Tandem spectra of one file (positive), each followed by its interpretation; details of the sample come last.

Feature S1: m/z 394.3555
strong (>30%): 89.060 133.086
medium (5-30%): 85.103 [C6H13+] 150.028 177.114 195.125 [C8H19O5+] 239.152 349.260 349.301 394.351 [precursor]
weak (<5%): 90.064 97.103 107.072 [C4H11O3+] 140.832 189.008 243.237 331.182 350.302
Assignment: C21H48NO5+; most likely C21H44O5 as [M+NH4]+. No structure assigned. Class: Organooxygen compounds. (p = 0.98). Retention time: 394 s.
Structure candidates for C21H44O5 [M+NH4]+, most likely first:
2-[2-[2-(2-tridecoxyethoxy)ethoxy]ethoxy]ethanol, CCCCCCCCCCCCCOCCOCCOCCOCCO (0.49)
not listed (0.51)

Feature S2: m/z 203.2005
strong (>30%): 83.086 [C6H11+] 97.102 [C7H13+] 111.117 [C8H15+ loss of C4H12O2]
medium (5-30%): 84.961 85.102 [C6H13+] 98.106 113.965 114.093 116.145 117.147 118.152 131.976
weak (<5%): 84.090 139.984
Assignment: C12H27O2+; most likely C12H26O2 as [M+H]+. No structure assigned. Class: Fatty Acyls. (p = 0.98). Retention time: 274 s.
Structure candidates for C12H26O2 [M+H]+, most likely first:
1,12-Dodecanediol, OCCCCCCCCCCCCO (0.09)
10-methylundecane-1,2-diol, CC(C)CCCCCCCC(O)CO (0.03)
not listed (0.88)

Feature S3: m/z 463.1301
strong (>30%): 223.064 225.046 299.061
medium (5-30%): 91.059 [C4H11S+] 155.072 167.056 [C6H12FO2S+] 224.065 225.022 226.047 283.034 285.015 300.062 301.064 355.077 382.070 383.068 447.193
weak (<5%): 83.058 111.045 173.083 175.162 193.055 214.915 227.024 294.705 297.086 356.076 359.033 400.079 401.077 418.093
Assignment: The ion is C23H22F3N2O3S+. (p = 0.99). Retention time: 449 s.

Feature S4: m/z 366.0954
strong (>30%): 366.094 [precursor]
medium (5-30%): 90.978 217.110
weak (<5%): 87.045 [C4H7O2+] 123.014 127.980 [C4H2NO2S+] 189.079 265.000 278.085
Assignment: Ion C16H17FN3O4S+; neutral C16H16FN3O4S, RDBE 10; structure open. Retention time: 214 s.

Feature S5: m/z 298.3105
strong (>30%): 186.221 [C12H28N+] 298.310 [precursor]
medium (5-30%): 102.128 [C6H16N+] 187.225
weak (<5%): 81.070 85.102 102.092 123.092 184.206 214.253
Assignment: C19H40NO+; most likely C19H39NO as [M+H]+. No structure assigned. (p = 0.93). Retention time: 526 s.

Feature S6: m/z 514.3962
strong (>30%): 89.060 [C4H9O2+] 133.086 [C6H13O3+] 200.240 [C13H30N+]
medium (5-30%): 85.103 [C6H13+] 171.175 [C11H23O+] 177.112 [C8H17O4+] 201.243 215.204 [C13H27O2+] 497.377
weak (<5%): 87.045 90.064 117.092 [C6H13O2+] 154.028 221.140 259.229 371.231
Assignment: The ion is C25H56NO9+. Class: Organooxygen compounds. (p = 1.00). Retention time: 342 s.

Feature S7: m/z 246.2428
strong (>30%): 246.243 [precursor]
medium (5-30%): 88.076 114.092 124.087 228.232 [C14H30NO+ loss of H2O]
weak (<5%): 84.961 102.092 106.087 115.095 158.118 159.123 229.237
Assignment: The ion is C14H32NO2+. (p = 1.00). Retention time: 237 s.

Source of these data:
MS platform: Q Exactive
Study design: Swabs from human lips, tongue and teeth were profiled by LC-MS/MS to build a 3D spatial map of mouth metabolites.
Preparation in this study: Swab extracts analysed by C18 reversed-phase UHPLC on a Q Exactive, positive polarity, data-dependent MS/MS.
Run type: standard
Method: C18 RP-UHPLC, Q Exactive, positive mode
Dataset: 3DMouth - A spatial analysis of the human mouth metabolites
